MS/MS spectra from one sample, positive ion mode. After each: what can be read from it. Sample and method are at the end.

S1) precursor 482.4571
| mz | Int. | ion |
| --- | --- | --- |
| 282.2794 | 61 | C18H36NO+ |
| 254.2479 | 243 | C16H32NO+ |
| 244.2273 | 210 | C14H30NO2+ |
| 227.2203 | 87 |  |
| 227.2003 | 22 |  |
| 226.2168 | 999 | C14H28NO+ |
| 95.0856 | 25 |  |
| 81.0700 | 42 | C6H9+ |
| 71.0858 | 43 | C5H11+ |
| 69.0702 | 21 |  |
| 62.0605 | 298 | C2H8NO+ |
| 57.0704 | 58 | C4H9+ |
Likely formula C30H59NO3 ([M+H]+, ion C30H60NO3+). Elutes at 223 s.
Candidates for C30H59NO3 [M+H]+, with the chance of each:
- CCCCCCCCCCCCCCCC(=O)OCCNC(=O)CCCCCCCCCCC (in silico): 16%
- something else: 84%

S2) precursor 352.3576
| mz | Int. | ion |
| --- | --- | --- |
| 352.3578 | 999 | C23H46NO+ (precursor) |
| 335.2932 | 12 |  |
| 334.3470 | 40 | C23H44N+ |
| 324.3636 | 32 | C22H46N+ |
| 226.2531 | 118 | C15H32N+ |
| 126.1279 | 206 | C8H16N+ |
| 109.1014 | 48 | C8H13+ |
| 100.0755 | 11 | C5H10NO+ |
| 97.1012 | 10 | C7H13+ |
| 95.0856 | 52 | C7H11+ |
| 84.0810 | 103 | C5H10N+ |
| 83.0857 | 53 | C6H11+ |
| 81.0702 | 48 | C6H9+ |
| 72.0812 | 9 | C4H10N+ |
| 71.0858 | 12 | C5H11+ |
| 70.0655 | 13 | C4H8N+ |
| 69.0701 | 47 | C5H9+ |
| 67.0546 | 49 | C5H7+ |
| 57.0703 | 29 | C4H9+ |
| 57.0340 | 12 | C3H5O+ |
| 56.0500 | 23 | C3H6N+ |
| 55.0547 | 10 | C4H7+ |
Best ion formula, uncertain: C23H46NO+. Elutes at 216 s.

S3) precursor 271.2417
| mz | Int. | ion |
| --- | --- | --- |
| 271.2427 | 999 | C20H31+ (precursor) |
| 215.1797 | 159 | C16H23+ |
| 201.1642 | 196 | C15H21+ |
| 189.1639 | 43 | C14H21+ |
| 187.1487 | 54 | C14H19+ |
| 175.1473 | 73 |  |
| 173.1330 | 89 | C13H17+ |
| 163.1476 | 39 | C12H19+ |
| 161.1327 | 87 | C12H17+ |
| 159.1172 | 84 | C12H15+ |
| 149.1324 | 69 | C11H17+ |
| 147.1167 | 147 | C11H15+ |
| 135.1166 | 45 | C10H15+ |
| 123.1170 | 57 | C9H15+ |
| 121.1012 | 64 | C9H13+ |
| 109.1014 | 178 | C8H13+ |
| 107.0858 | 144 | C8H11+ |
| 105.0702 | 45 | C8H9+ |
| 95.0856 | 195 | C7H11+ |
| 81.0700 | 175 | C6H9+ |
| 69.0703 | 45 | C5H9+ |
| 57.0704 | 49 | C4H9+ |
Ion formula C20H31+; adduct and structure open. Elutes at 222 s.

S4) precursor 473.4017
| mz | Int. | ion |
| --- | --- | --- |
| 431.3856 | 55 |  |
| 430.3810 | 35 |  |
| 208.1052 | 64 |  |
| 207.1018 | 999 | C12H15O3+ |
| 166.0945 | 32 |  |
| 165.0912 | 525 | C10H13O2+ |
| 164.0831 | 21 |  |
| 153.0911 | 50 | C9H13O2+ |
| 149.0962 | 62 | C10H13O+ |
| 147.0806 | 84 | C10H11O+ |
| 135.0804 | 42 | C9H11O+ |
| 111.1169 | 62 | C8H15+ |
| 97.1013 | 82 | C7H13+ |
| 85.1013 | 46 | C6H13+ |
| 83.0857 | 94 | C6H11+ |
| 71.0859 | 67 | C5H11+ |
| 69.0703 | 101 | C5H9+ |
| 57.0704 | 93 | C4H9+ |
| 55.0548 | 25 | C4H7+ |
C31H52O3, seen as [M+H]+. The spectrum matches alpha-TOCHOPHERYL ACETATE, C(C)(C)CCCC(C)CCCC(C)CCCC1(C)CCc2c(C)c(OC(C)=O)c(C)c(C)c2O1 (MSI level 2). The spectrum does not place double bonds or branches. Class: Lipids and lipid-like molecules / Prenol lipids. Elutes at 230 s.

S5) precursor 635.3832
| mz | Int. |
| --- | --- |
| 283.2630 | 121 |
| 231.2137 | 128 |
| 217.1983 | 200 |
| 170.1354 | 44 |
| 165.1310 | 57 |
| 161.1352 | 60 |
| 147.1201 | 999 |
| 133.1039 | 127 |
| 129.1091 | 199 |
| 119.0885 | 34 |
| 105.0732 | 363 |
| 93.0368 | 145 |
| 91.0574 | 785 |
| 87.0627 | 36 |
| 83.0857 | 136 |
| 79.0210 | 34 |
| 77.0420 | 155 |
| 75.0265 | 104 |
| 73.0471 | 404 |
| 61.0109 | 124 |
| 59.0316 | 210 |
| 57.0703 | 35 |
No annotation. Elutes at 231 s.

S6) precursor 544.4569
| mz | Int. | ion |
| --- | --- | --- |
| 384.3193 | 52 |  |
| 383.3157 | 528 | C23H43O4+ |
| 356.2884 | 61 |  |
| 355.2847 | 999 | C21H39O4+ |
| 327.2524 | 116 | C19H35O4+ |
| 281.2469 | 278 | C18H33O2+ |
| 253.2163 | 42 | C16H29O2+ |
| 227.0230 | 45 |  |
| 155.1433 | 397 | C10H19O+ |
| 137.1327 | 74 | C10H17+ |
| 127.1119 | 407 | C8H15O+ |
| 121.1018 | 47 | C9H13+ |
| 109.1015 | 138 | C8H13+ |
| 97.1013 | 59 | C7H13+ |
| 95.0855 | 375 | C7H11+ |
| 85.1013 | 197 | C6H13+ |
| 83.0858 | 55 | C6H11+ |
| 81.0701 | 330 | C6H9+ |
| 71.0858 | 371 | C5H11+ |
| 69.0702 | 135 | C5H9+ |
| 67.0546 | 143 | C5H7+ |
| 57.0704 | 587 | C4H9+ |
Likely formula C31H58O6 ([M+NH4]+, ion C31H62NO6+). Class: Glycerolipids. Elutes at 218 s.

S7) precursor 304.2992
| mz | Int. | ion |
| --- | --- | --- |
| 304.2993 | 999 | C21H38N+ (precursor) |
| 223.8789 | 10 |  |
| 218.1150 | 10 |  |
| 113.9559 | 10 |  |
| 105.0693 | 9 |  |
| 89.0599 | 18 |  |
| 81.0700 | 13 | C6H9+ |
| 80.0497 | 257 | C5H6N+ |
| 71.0860 | 15 | C5H11+ |
| 57.0703 | 23 | C4H9+ |
Cetylpyridinium, CCCCCCCCCCCCCCCC[n+]1ccccc1 or a close isomer (C21H38N, [M]+). Class: Pyridines and derivatives. Elutes at 216 s.
Candidates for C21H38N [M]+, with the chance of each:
- Cetylpyridinium, CCCCCCCCCCCCCCCC[n+]1ccccc1: 48%
- something else: 52%

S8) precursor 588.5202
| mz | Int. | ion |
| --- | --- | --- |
| 309.2791 | 454 | C20H37O2+ |
| 295.2630 | 669 | C19H35O2+ |
| 281.2471 | 963 | C18H33O2+ |
| 267.2326 | 91 | C17H31O2+ |
| 253.2164 | 999 | C16H29O2+ |
| 171.1379 | 91 | C10H19O2+ |
| 135.1167 | 96 | C10H15+ |
| 123.1169 | 84 | C9H15+ |
| 121.1013 | 96 | C9H13+ |
| 109.1013 | 286 | C8H13+ |
| 107.0856 | 82 | C8H11+ |
| 97.1012 | 113 | C7H13+ |
| 95.0855 | 320 | C7H11+ |
| 93.0704 | 84 | C7H9+ |
| 89.0596 | 116 |  |
| 83.0855 | 117 | C6H11+ |
| 81.0700 | 264 | C6H9+ |
| 73.0287 | 86 | C3H5O2+ |
| 71.0858 | 223 | C5H11+ |
| 69.0703 | 304 | C5H9+ |
| 67.0547 | 112 | C5H7+ |
| 57.0704 | 141 | C4H9+ |
C34H70NO6+ fits the precursor and fragments; [M+NH4]+ of C34H66O6. Structure not assigned. Elutes at 220 s.

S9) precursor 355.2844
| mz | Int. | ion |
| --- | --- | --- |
| 355.2836 | 458 | C21H39O4+ (precursor) |
| 285.0099 | 124 |  |
| 155.1434 | 242 | C10H19O+ |
| 128.1361 | 32 |  |
| 127.1118 | 343 | C8H15O+ |
| 109.1014 | 73 | C8H13+ |
| 99.8783 | 31 |  |
| 95.0858 | 320 | C7H11+ |
| 91.0574 | 146 |  |
| 85.1013 | 137 | C6H13+ |
| 83.0858 | 130 | C6H11+ |
| 81.0700 | 375 | C6H9+ |
| 71.0858 | 292 | C5H11+ |
| 69.0701 | 145 | C5H9+ |
| 67.0547 | 161 | C5H7+ |
| 57.0704 | 999 | C4H9+ |
| 55.0546 | 40 | C4H7+ |
Ion formula C21H39O4+; adduct and structure open. Possibly formed in the source. Possibly an in-source product of S6. Elutes at 217 s.

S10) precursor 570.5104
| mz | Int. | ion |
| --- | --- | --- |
| 283.2623 | 563 | C18H35O2+ |
| 191.1797 | 111 | C14H23+ |
| 153.1280 | 96 | C10H17O+ |
| 149.1326 | 120 | C11H17+ |
| 135.1169 | 999 | C10H15+ |
| 121.1014 | 292 | C9H13+ |
| 119.0853 | 85 | C9H11+ |
| 109.1012 | 345 | C8H13+ |
| 107.0858 | 306 | C8H11+ |
| 97.1010 | 64 | C7H13+ |
| 97.0649 | 76 | C6H9O+ |
| 95.0855 | 544 | C7H11+ |
| 93.0699 | 120 | C7H9+ |
| 89.0597 | 61 |  |
| 85.1015 | 94 | C6H13+ |
| 83.0861 | 181 | C6H11+ |
| 81.0700 | 252 | C6H9+ |
| 71.0859 | 79 | C5H11+ |
| 69.0704 | 71 | C5H9+ |
| 67.0547 | 118 | C5H7+ |
| 59.0495 | 68 | C3H7O+ |
| 57.0705 | 64 | C4H9+ |
Best formula C34H64O5 as [M+NH4]+; not identified further. Elutes at 217 s.

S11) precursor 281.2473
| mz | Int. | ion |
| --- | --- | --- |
| 281.2477 | 999 | C18H33O2+ (precursor) |
| 219.2108 | 91 | C16H27+ |
| 135.1169 | 86 | C10H15+ |
| 121.1015 | 209 | C9H13+ |
| 111.0806 | 75 | C7H11O+ |
| 109.1011 | 89 | C8H13+ |
| 107.0857 | 83 | C8H11+ |
| 99.0442 | 292 | C5H7O2+ |
| 97.1012 | 60 | C7H13+ |
| 97.0650 | 62 | C6H9O+ |
| 95.0854 | 489 | C7H11+ |
| 93.0700 | 76 | C7H9+ |
| 89.8685 | 48 |  |
| 83.0858 | 320 | C6H11+ |
| 81.0699 | 372 | C6H9+ |
| 79.0545 | 91 | C6H7+ |
| 73.0288 | 66 | C3H5O2+ |
| 71.0858 | 67 | C5H11+ |
| 69.0703 | 242 | C5H9+ |
| 67.0546 | 293 | C5H7+ |
| 57.0704 | 70 | C4H9+ |
| 55.0548 | 111 | C4H7+ |
Ion formula C18H33O2+; adduct and structure open. Class: Fatty Acyls. Possibly an in-source product of S6. Elutes at 219 s.

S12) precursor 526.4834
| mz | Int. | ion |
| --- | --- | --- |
| 327.3099 | 21 |  |
| 326.3060 | 198 | C20H40NO2+ |
| 298.2741 | 188 | C18H36NO2+ |
| 283.2633 | 29 |  |
| 271.2457 | 75 |  |
| 270.2427 | 999 | C16H32NO2+ |
| 227.2009 | 21 |  |
| 106.0865 | 88 | C4H12NO2+ |
| 88.0758 | 165 | C4H10NO+ |
| 57.0703 | 23 |  |
Ion formula C32H64NO4+; adduct and structure open. Class: Fatty Acyls. Elutes at 222 s.

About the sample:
Instrument: Q Exactive
Run type: blank
Title: ABX 3D Mouse Plates 22-28
